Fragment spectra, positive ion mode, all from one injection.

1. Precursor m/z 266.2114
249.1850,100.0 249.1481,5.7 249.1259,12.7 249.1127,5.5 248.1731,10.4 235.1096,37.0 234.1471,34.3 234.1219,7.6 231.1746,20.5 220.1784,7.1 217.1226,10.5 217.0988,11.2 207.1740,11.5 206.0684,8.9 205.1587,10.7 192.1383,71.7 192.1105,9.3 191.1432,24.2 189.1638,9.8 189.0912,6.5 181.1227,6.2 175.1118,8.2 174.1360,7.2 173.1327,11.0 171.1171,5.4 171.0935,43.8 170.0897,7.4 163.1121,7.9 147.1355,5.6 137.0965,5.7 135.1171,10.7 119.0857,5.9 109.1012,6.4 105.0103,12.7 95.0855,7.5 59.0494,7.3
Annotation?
The ion is C16H28NO2+. (p = 1.00). It comes off at 1143 s.
Assigned peaks: m/z 59.0494 C3H7O+; m/z 95.0855 C7H11+; m/z 109.1012 C8H13+; m/z 119.0857 C9H11+; m/z 135.1171 C10H15+; m/z 137.0965 C9H13O+; m/z 163.1121 C11H15O+; m/z 171.1171 C13H15+ (loss of C3H13NO2); m/z 173.1327 C13H17+ (loss of C3H11NO2); m/z 181.1227 C11H17O2+ (loss of C5H11N); m/z 189.1638 C14H21+ (loss of C2H7NO2); m/z 191.1432 C13H19O+ (loss of C3H9NO); m/z 192.1383 C12H18NO+ (loss of C4H10O); m/z 205.1587 C14H21O+ (loss of C2H7NO); m/z 207.1740 C14H23O+ (loss of C2H5NO); m/z 231.1746 C16H23O+ (loss of H2O + NH3); m/z 249.1850 C16H25O2+ (loss of NH3)

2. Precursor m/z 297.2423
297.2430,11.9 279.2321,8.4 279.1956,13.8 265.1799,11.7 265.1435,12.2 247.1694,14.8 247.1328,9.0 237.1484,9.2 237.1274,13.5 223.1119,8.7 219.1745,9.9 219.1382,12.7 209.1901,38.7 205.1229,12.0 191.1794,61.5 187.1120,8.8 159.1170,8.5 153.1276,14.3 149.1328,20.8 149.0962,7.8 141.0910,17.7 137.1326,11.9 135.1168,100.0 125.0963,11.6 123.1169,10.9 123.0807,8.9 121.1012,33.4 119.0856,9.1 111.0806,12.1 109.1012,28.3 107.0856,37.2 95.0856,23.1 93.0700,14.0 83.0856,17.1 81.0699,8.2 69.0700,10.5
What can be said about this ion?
The ion is C18H33O3+. (p = 0.99). It comes off at 1144 s.
Assigned peaks: m/z 69.0700 C5H9+; m/z 81.0699 C6H9+; m/z 83.0856 C6H11+; m/z 93.0700 C7H9+; m/z 95.0856 C7H11+; m/z 107.0856 C8H11+; m/z 109.1012 C8H13+; m/z 111.0806 C7H11O+; m/z 119.0856 C9H11+; m/z 121.1012 C9H13+; m/z 123.0807 C8H11O+; m/z 123.1169 C9H15+; m/z 125.0963 C8H13O+; m/z 135.1168 C10H15+; m/z 137.1326 C10H17+; m/z 141.0910 C8H13O2+; m/z 149.0962 C10H13O+; m/z 149.1328 C11H17+; m/z 153.1276 C10H17O+; m/z 159.1170 C12H15+; m/z 191.1794 C14H23+; m/z 209.1901 C14H25O+ (loss of C4H8O2); m/z 219.1745 C15H23O+ (loss of C3H10O2); m/z 279.2321 C18H31O2+ (loss of H2O); m/z 297.2430 precursor

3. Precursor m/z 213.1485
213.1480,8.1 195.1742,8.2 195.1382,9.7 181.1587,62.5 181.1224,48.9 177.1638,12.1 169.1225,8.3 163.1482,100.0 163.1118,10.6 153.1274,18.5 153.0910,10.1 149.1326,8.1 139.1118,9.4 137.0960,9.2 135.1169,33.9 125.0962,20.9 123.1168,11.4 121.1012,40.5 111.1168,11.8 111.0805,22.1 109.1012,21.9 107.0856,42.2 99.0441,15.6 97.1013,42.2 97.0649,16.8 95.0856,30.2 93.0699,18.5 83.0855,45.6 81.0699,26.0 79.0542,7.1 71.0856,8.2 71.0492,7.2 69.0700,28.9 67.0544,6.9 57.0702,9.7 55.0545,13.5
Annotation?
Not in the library, but it fragments like 5-Dodecanolide (CCCCCCCC1CCCC(=O)O1) offset by +13.9793 = +O -H2. (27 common, 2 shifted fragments) Formula C12H20O3, [M+H]+. Reads as CH2 oxidized to a carbonyl. The formula is firmer than the structure. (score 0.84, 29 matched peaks). It comes off at 1145 s.
Assigned peaks: m/z 55.0545 C4H7+; m/z 57.0702 C4H9+; m/z 67.0544 C5H7+; m/z 69.0700 C5H9+; m/z 71.0492 C4H7O+; m/z 71.0856 C5H11+; m/z 79.0542 C6H7+; m/z 81.0699 C6H9+; m/z 83.0855 C6H11+; m/z 93.0699 C7H9+; m/z 95.0856 C7H11+; m/z 97.0649 C6H9O+; m/z 97.1013 C7H13+; m/z 99.0441 C5H7O2+; m/z 107.0856 C8H11+; m/z 109.1012 C8H13+; m/z 111.0805 C7H11O+; m/z 111.1168 C8H15+; m/z 121.1012 C9H13+ (loss of C3H8O3); m/z 123.1168 C9H15+ (loss of C3H6O3); m/z 125.0962 C8H13O+ (loss of C4H8O2); m/z 135.1169 C10H15+ (loss of C2H6O3); m/z 137.0960 C9H13O+ (loss of C3H8O2); m/z 139.1118 C9H15O+ (loss of C3H6O2); m/z 153.0910 C9H13O2+ (loss of C3H8O); m/z 153.1274 C10H17O+ (loss of C2H4O2); m/z 163.1118 C11H15O+ (loss of CH6O2); m/z 181.1224 C11H17O2+ (loss of CH4O); m/z 195.1382 C12H19O2+ (loss of H2O); m/z 213.1480 precursor

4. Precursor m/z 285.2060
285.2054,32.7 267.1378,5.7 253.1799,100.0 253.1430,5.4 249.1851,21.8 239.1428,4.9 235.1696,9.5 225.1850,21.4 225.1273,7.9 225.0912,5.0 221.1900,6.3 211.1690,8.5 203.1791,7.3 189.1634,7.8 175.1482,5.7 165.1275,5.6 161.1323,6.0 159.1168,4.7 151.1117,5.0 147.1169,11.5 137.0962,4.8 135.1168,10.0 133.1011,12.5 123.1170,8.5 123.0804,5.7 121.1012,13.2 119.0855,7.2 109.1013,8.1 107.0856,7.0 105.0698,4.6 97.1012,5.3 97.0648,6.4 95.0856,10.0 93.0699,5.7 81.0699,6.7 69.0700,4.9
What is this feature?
Likely formula C16H28O4 ([M+H]+, ion C16H29O4+). (p = 0.90). It comes off at 1147 s.
Assigned peaks: m/z 69.0700 C5H9+; m/z 81.0699 C6H9+; m/z 93.0699 C7H9+; m/z 95.0856 C7H11+; m/z 97.0648 C6H9O+; m/z 97.1012 C7H13+; m/z 105.0698 C8H9+; m/z 107.0856 C8H11+; m/z 109.1013 C8H13+; m/z 119.0855 C9H11+; m/z 121.1012 C9H13+; m/z 123.0804 C8H11O+; m/z 123.1170 C9H15+; m/z 133.1011 C10H13+; m/z 135.1168 C10H15+; m/z 137.0962 C9H13O+; m/z 147.1169 C11H15+; m/z 151.1117 C10H15O+; m/z 165.1275 C11H17O+; m/z 175.1482 C13H19+; m/z 189.1634 C14H21+ (loss of C2H8O4); m/z 203.1791 C15H23+ (loss of CH6O4); m/z 211.1690 C13H23O2+ (loss of C3H6O2); m/z 221.1900 C15H25O+ (loss of CH2O2 + H2O); m/z 225.1850 C14H25O2+ (loss of C2H4O2); m/z 235.1696 C15H23O2+ (loss of CH6O2); m/z 249.1851 C16H25O2+ (loss of 2 H2O); m/z 253.1799 C15H25O3+ (loss of CH4O); m/z 285.2054 precursor

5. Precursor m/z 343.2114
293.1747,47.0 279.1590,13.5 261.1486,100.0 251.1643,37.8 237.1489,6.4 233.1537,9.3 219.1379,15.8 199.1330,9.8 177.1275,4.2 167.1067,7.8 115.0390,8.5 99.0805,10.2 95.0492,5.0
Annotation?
The ion is C18H31O6+. (p = 1.00). It comes off at 1148 s.
Assigned peaks: m/z 95.0492 C6H7O+; m/z 99.0805 C6H11O+; m/z 115.0390 C5H7O3+; m/z 167.1067 C10H15O2+; m/z 177.1275 C12H17O+; m/z 199.1330 C11H19O3+; m/z 233.1537 C15H21O2+; m/z 237.1489 C14H21O3+; m/z 251.1643 C15H23O3+ (loss of C3H8O3); m/z 261.1486 C16H21O3+ (loss of C2H10O3); m/z 279.1590 C16H23O4+ (loss of C2H8O2); m/z 293.1747 C17H25O4+ (loss of CH6O2)

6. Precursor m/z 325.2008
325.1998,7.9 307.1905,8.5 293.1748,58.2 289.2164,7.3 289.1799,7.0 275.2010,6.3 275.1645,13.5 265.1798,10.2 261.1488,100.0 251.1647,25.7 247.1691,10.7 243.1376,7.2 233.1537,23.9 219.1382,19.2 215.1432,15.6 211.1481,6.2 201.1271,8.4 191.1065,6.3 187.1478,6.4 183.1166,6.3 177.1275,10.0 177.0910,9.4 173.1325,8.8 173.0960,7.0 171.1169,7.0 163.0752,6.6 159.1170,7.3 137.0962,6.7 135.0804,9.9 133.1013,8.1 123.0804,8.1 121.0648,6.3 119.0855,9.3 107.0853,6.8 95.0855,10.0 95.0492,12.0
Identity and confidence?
The ion is C18H29O5+. (p = 0.99). It comes off at 1150 s.
Assigned peaks: m/z 95.0492 C6H7O+; m/z 95.0855 C7H11+; m/z 107.0853 C8H11+; m/z 119.0855 C9H11+; m/z 121.0648 C8H9O+; m/z 123.0804 C8H11O+; m/z 133.1013 C10H13+; m/z 135.0804 C9H11O+; m/z 137.0962 C9H13O+; m/z 159.1170 C12H15+; m/z 163.0752 C10H11O2+; m/z 171.1169 C13H15+; m/z 173.0960 C12H13O+; m/z 173.1325 C13H17+; m/z 177.0910 C11H13O2+; m/z 177.1275 C12H17O+; m/z 187.1478 C14H19+; m/z 191.1065 C12H15O2+; m/z 211.1481 C16H19+; m/z 215.1432 C15H19O+; m/z 219.1382 C14H19O2+; m/z 233.1537 C15H21O2+ (loss of C3H8O3); m/z 243.1376 C16H19O2+ (loss of C2H10O3); m/z 247.1691 C16H23O2+ (loss of C2H6O3); m/z 251.1647 C15H23O3+ (loss of C3H6O2); m/z 261.1488 C16H21O3+ (loss of C2H8O2); m/z 265.1798 C16H25O3+ (loss of C2H4O2); m/z 275.1645 C17H23O3+ (loss of CH6O2); m/z 289.1799 C18H25O3+ (loss of 2 H2O); m/z 293.1748 C17H25O4+ (loss of CH4O); m/z 307.1905 C18H27O4+ (loss of H2O); m/z 325.1998 precursor

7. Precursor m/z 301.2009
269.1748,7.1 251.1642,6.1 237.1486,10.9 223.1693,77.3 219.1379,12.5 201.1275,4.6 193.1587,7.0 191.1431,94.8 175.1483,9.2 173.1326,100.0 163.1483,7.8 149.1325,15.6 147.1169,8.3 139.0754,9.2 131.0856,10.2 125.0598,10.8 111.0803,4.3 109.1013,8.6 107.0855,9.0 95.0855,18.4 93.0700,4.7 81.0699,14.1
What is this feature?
Likely formula C16H28O5 ([M+H]+, ion C16H29O5+). (p = 0.96). It comes off at 1150 s.
Assigned peaks: m/z 81.0699 C6H9+; m/z 93.0700 C7H9+; m/z 95.0855 C7H11+; m/z 107.0855 C8H11+; m/z 109.1013 C8H13+; m/z 111.0803 C7H11O+; m/z 125.0598 C7H9O2+; m/z 131.0856 C10H11+; m/z 139.0754 C8H11O2+; m/z 147.1169 C11H15+; m/z 149.1325 C11H17+; m/z 163.1483 C12H19+; m/z 173.1326 C13H17+; m/z 175.1483 C13H19+; m/z 191.1431 C13H19O+; m/z 193.1587 C13H21O+; m/z 201.1275 C14H17O+; m/z 219.1379 C14H19O2+ (loss of C2H10O3); m/z 223.1693 C14H23O2+ (loss of C2H6O3); m/z 237.1486 C14H21O3+ (loss of C2H8O2); m/z 251.1642 C15H23O3+ (loss of CH6O2); m/z 269.1748 C15H25O4+ (loss of CH4O)

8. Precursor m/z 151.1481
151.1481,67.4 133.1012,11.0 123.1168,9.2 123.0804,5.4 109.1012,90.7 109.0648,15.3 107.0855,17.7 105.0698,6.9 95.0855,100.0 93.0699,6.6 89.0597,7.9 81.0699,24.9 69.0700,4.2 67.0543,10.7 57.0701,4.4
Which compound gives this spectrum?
The ion is C11H19+. (p = 1.00). It comes off at 1151 s.
Assigned peaks: m/z 57.0701 C4H9+ (loss of C7H10); m/z 67.0543 C5H7+ (loss of C6H12); m/z 69.0700 C5H9+ (loss of C6H10); m/z 81.0699 C6H9+ (loss of C5H10); m/z 93.0699 C7H9+ (loss of C4H10); m/z 95.0855 C7H11+ (loss of C4H8); m/z 107.0855 C8H11+ (loss of C3H8); m/z 109.1012 C8H13+ (loss of C3H6); m/z 123.1168 C9H15+ (loss of C2H4); m/z 151.1481 precursor

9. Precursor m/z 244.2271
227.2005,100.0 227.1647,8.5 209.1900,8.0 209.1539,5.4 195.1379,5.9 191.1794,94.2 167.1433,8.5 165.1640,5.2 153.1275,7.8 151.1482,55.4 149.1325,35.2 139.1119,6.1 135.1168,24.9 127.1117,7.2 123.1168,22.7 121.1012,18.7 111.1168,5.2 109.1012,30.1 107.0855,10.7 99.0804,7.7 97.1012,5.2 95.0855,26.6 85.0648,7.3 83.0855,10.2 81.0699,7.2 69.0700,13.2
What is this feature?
The ion is C14H30NO2+. (p = 1.00). It comes off at 1152 s.
Assigned peaks: m/z 69.0700 C5H9+; m/z 81.0699 C6H9+; m/z 83.0855 C6H11+; m/z 85.0648 C5H9O+; m/z 95.0855 C7H11+; m/z 97.1012 C7H13+; m/z 99.0804 C6H11O+; m/z 107.0855 C8H11+; m/z 109.1012 C8H13+; m/z 111.1168 C8H15+; m/z 121.1012 C9H13+; m/z 123.1168 C9H15+; m/z 127.1117 C8H15O+; m/z 149.1325 C11H17+ (loss of C3H13NO2); m/z 151.1482 C11H19+ (loss of C3H11NO2); m/z 165.1640 C12H21+ (loss of C2H9NO2); m/z 167.1433 C11H19O+ (loss of C3H11NO); m/z 191.1794 C14H23+ (loss of 2 H2O + NH3); m/z 209.1900 C14H25O+ (loss of H2O + NH3); m/z 227.2005 C14H27O2+ (loss of NH3)

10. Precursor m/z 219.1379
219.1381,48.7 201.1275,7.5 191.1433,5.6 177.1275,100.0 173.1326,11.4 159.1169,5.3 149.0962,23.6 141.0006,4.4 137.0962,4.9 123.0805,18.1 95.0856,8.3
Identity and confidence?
The ion is C14H19O2+. (p = 1.00). It comes off at 1153 s.
Assigned peaks: m/z 95.0856 C7H11+; m/z 123.0805 C8H11O+ (loss of C6H8O); m/z 137.0962 C9H13O+ (loss of C5H6O); m/z 149.0962 C10H13O+ (loss of C4H6O); m/z 159.1169 C12H15+ (loss of C2H4O2); m/z 173.1326 C13H17+ (loss of CH2O2); m/z 177.1275 C12H17O+ (loss of C2H2O); m/z 191.1433 C13H19O+ (loss of CO); m/z 201.1275 C14H17O+ (loss of H2O); m/z 219.1381 precursor

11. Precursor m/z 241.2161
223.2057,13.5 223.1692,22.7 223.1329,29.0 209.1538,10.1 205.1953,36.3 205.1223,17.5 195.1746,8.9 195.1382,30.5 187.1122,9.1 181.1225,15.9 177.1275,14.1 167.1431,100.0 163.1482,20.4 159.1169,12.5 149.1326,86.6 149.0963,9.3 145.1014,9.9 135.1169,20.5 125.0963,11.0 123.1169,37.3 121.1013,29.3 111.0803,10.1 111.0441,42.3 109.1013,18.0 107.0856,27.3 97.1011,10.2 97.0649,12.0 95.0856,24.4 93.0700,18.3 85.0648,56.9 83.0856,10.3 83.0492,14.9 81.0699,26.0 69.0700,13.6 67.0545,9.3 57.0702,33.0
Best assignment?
Likely formula C15H28O2 ([M+H]+, ion C15H29O2+). (p = 0.95). It comes off at 1153 s.
Assigned peaks: m/z 57.0702 C4H9+; m/z 67.0545 C5H7+; m/z 69.0700 C5H9+; m/z 81.0699 C6H9+; m/z 83.0492 C5H7O+; m/z 83.0856 C6H11+; m/z 85.0648 C5H9O+; m/z 93.0700 C7H9+; m/z 95.0856 C7H11+; m/z 97.0649 C6H9O+; m/z 97.1011 C7H13+; m/z 107.0856 C8H11+; m/z 109.1013 C8H13+; m/z 111.0803 C7H11O+; m/z 121.1013 C9H13+; m/z 123.1169 C9H15+; m/z 125.0963 C8H13O+; m/z 163.1482 C12H19+ (loss of C3H10O2); m/z 167.1431 C11H19O+ (loss of C4H10O); m/z 195.1746 C13H23O+ (loss of C2H6O); m/z 205.1953 C15H25+ (loss of 2 H2O); m/z 223.2057 C15H27O+ (loss of H2O)

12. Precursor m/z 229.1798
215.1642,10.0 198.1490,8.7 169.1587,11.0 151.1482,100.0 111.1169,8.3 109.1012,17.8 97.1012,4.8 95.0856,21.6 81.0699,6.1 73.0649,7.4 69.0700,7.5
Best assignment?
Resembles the [M+H]+ spectrum of 3-hydroxy-8-undecenoic acid (CCC=CCCCCC(O)CC(=O)O, m/z 201.1485); the precursor differs by +C2H4. (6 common, 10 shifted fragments) Ion C13H25O3+, neutral C13H24O3. The formula is firmer than the structure. It comes off at 1153 s.
Assigned peaks: m/z 69.0700 C5H9+; m/z 81.0699 C6H9+; m/z 95.0856 C7H11+; m/z 97.1012 C7H13+; m/z 109.1012 C8H13+; m/z 111.1169 C8H15+; m/z 151.1482 C11H19+ (loss of C2H6O3); m/z 169.1587 C11H21O+ (loss of C2H4O2)

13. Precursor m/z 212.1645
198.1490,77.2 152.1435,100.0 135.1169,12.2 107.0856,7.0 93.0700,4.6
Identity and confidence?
The ion is C12H22NO2+. (p = 1.00). It comes off at 1154 s.
Assigned peaks: m/z 93.0700 C7H9+; m/z 107.0856 C8H11+; m/z 135.1169 C10H15+ (loss of C2H7NO2); m/z 152.1435 C10H18N+ (loss of C2H4O2); m/z 198.1490 C11H20NO2+ (loss of CH2)

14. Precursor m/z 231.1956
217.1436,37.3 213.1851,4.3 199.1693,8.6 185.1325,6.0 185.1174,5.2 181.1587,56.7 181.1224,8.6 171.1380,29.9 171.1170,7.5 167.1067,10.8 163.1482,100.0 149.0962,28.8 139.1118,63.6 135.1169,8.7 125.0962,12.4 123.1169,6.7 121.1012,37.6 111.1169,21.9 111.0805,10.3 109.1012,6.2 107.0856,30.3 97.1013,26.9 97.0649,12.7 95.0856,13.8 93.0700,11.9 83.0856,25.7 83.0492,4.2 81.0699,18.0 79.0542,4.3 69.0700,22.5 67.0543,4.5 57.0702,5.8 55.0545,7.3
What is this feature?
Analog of 12-Hydroxy lauric acid (O=C(O)CCCCCCCCCCCO); mass difference +14.0157, +CH2. 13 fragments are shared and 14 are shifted. Ion C13H27O3+, neutral C13H26O3. The formula is firmer than the structure. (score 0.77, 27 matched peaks). It comes off at 1155 s.
Assigned peaks: m/z 55.0545 C4H7+; m/z 57.0702 C4H9+; m/z 67.0543 C5H7+; m/z 69.0700 C5H9+; m/z 79.0542 C6H7+; m/z 81.0699 C6H9+; m/z 83.0492 C5H7O+; m/z 83.0856 C6H11+; m/z 93.0700 C7H9+; m/z 95.0856 C7H11+; m/z 97.0649 C6H9O+; m/z 97.1013 C7H13+; m/z 107.0856 C8H11+; m/z 109.1012 C8H13+; m/z 111.0805 C7H11O+; m/z 111.1169 C8H15+; m/z 121.1012 C9H13+; m/z 123.1169 C9H15+; m/z 125.0962 C8H13O+; m/z 135.1169 C10H15+ (loss of C3H12O3); m/z 163.1482 C12H19+ (loss of CH8O3); m/z 181.1587 C12H21O+ (loss of CH6O2); m/z 199.1693 C12H23O2+ (loss of CH4O); m/z 213.1851 C13H25O2+ (loss of H2O)

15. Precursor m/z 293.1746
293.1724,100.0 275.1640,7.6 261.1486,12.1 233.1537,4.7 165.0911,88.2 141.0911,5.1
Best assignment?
No confident match or formula. It comes off at 1156 s.

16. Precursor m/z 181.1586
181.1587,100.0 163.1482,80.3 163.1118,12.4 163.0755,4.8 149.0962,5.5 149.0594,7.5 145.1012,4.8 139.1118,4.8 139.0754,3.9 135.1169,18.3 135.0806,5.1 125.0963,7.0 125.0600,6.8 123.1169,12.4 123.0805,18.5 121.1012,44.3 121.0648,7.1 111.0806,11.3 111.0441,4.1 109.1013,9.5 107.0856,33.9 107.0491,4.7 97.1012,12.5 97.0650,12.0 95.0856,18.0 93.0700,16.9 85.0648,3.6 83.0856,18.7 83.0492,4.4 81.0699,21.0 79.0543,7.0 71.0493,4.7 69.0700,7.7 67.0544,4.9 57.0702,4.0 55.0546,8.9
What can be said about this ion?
The ion is C12H21O+. (p = 1.00). It comes off at 1158 s.
Assigned peaks: m/z 55.0546 C4H7+; m/z 57.0702 C4H9+; m/z 67.0544 C5H7+; m/z 69.0700 C5H9+; m/z 71.0493 C4H7O+; m/z 79.0543 C6H7+; m/z 81.0699 C6H9+; m/z 83.0492 C5H7O+ (loss of C7H14); m/z 83.0856 C6H11+ (loss of C6H10O); m/z 85.0648 C5H9O+ (loss of C7H12); m/z 93.0700 C7H9+ (loss of C5H12O); m/z 95.0856 C7H11+ (loss of C5H10O); m/z 97.0650 C6H9O+ (loss of C6H12); m/z 97.1012 C7H13+ (loss of C5H8O); m/z 107.0856 C8H11+ (loss of C4H10O); m/z 109.1013 C8H13+ (loss of C4H8O); m/z 111.0806 C7H11O+ (loss of C5H10); m/z 121.1012 C9H13+ (loss of C3H8O); m/z 123.0805 C8H11O+ (loss of C4H10); m/z 123.1169 C9H15+ (loss of C3H6O); m/z 125.0963 C8H13O+ (loss of C4H8); m/z 135.1169 C10H15+ (loss of C2H6O); m/z 139.1118 C9H15O+ (loss of C3H6); m/z 163.1482 C12H19+ (loss of H2O); m/z 181.1587 precursor

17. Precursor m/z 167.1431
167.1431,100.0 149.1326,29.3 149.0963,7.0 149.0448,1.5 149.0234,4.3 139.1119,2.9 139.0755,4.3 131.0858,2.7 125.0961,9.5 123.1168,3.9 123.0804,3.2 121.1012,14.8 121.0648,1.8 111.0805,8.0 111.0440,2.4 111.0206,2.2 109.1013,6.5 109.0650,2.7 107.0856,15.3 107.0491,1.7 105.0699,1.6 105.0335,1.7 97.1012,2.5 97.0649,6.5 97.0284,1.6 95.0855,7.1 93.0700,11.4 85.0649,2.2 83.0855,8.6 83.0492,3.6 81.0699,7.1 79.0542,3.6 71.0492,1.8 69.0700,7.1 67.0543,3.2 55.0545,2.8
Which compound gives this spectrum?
The ion is C11H19O+. (p = 1.00). It comes off at 1159 s.
Assigned peaks: m/z 55.0545 C4H7+; m/z 67.0543 C5H7+; m/z 69.0700 C5H9+ (loss of C6H10O); m/z 71.0492 C4H7O+ (loss of C7H12); m/z 79.0542 C6H7+ (loss of C5H12O); m/z 81.0699 C6H9+ (loss of C5H10O); m/z 83.0492 C5H7O+ (loss of C6H12); m/z 83.0855 C6H11+ (loss of C5H8O); m/z 85.0649 C5H9O+ (loss of C6H10); m/z 93.0700 C7H9+ (loss of C4H10O); m/z 95.0855 C7H11+ (loss of C4H8O); m/z 97.0649 C6H9O+ (loss of C5H10); m/z 97.1012 C7H13+ (loss of C4H6O); m/z 105.0699 C8H9+ (loss of C3H10O); m/z 107.0856 C8H11+ (loss of C3H8O); m/z 109.0650 C7H9O+ (loss of C4H10); m/z 109.1013 C8H13+ (loss of C3H6O); m/z 111.0805 C7H11O+ (loss of C4H8); m/z 121.1012 C9H13+ (loss of C2H6O); m/z 123.0804 C8H11O+ (loss of C3H8); m/z 123.1168 C9H15+ (loss of C2H4O); m/z 125.0961 C8H13O+ (loss of C3H6); m/z 139.1119 C9H15O+ (loss of C2H4); m/z 149.1326 C11H17+ (loss of H2O); m/z 167.1431 precursor

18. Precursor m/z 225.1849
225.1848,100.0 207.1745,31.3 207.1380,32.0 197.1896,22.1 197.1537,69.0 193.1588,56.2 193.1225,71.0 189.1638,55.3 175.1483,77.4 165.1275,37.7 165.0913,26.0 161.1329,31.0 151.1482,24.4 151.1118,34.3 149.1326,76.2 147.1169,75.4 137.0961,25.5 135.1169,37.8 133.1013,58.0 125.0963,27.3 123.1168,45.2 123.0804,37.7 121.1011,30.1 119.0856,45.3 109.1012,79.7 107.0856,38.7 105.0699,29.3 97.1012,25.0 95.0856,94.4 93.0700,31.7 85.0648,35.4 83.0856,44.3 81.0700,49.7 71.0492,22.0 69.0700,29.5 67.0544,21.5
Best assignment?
The ion is C14H25O2+. (p = 0.99). It comes off at 1160 s.
Assigned peaks: m/z 67.0544 C5H7+; m/z 69.0700 C5H9+; m/z 71.0492 C4H7O+; m/z 81.0700 C6H9+; m/z 83.0856 C6H11+; m/z 85.0648 C5H9O+; m/z 93.0700 C7H9+; m/z 95.0856 C7H11+; m/z 97.1012 C7H13+; m/z 105.0699 C8H9+; m/z 107.0856 C8H11+; m/z 109.1012 C8H13+; m/z 119.0856 C9H11+; m/z 121.1011 C9H13+; m/z 123.0804 C8H11O+; m/z 123.1168 C9H15+; m/z 125.0963 C8H13O+; m/z 135.1169 C10H15+ (loss of C4H10O2); m/z 137.0961 C9H13O+ (loss of C5H12O); m/z 147.1169 C11H15+ (loss of C3H10O2); m/z 149.1326 C11H17+ (loss of C3H8O2); m/z 151.1118 C10H15O+ (loss of C4H10O); m/z 151.1482 C11H19+ (loss of C3H6O2); m/z 161.1329 C12H17+ (loss of C2H8O2); m/z 165.1275 C11H17O+ (loss of C3H8O); m/z 175.1483 C13H19+ (loss of CH6O2); m/z 189.1638 C14H21+ (loss of 2 H2O); m/z 193.1588 C13H21O+ (loss of CH4O); m/z 197.1537 C12H21O2+ (loss of C2H4); m/z 197.1896 C13H25O+ (loss of CO); m/z 207.1745 C14H23O+ (loss of H2O); m/z 225.1848 precursor

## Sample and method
Listed for the study as a whole: Synechococcus, environmental samples
MS platform: Q Exactive HF
Preparation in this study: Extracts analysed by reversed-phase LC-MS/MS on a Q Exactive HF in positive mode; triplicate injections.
Method: positive mode LC-MS/MS, Q Exactive HF
Study: DOM Interlab-LCMS 2021 - Lab24
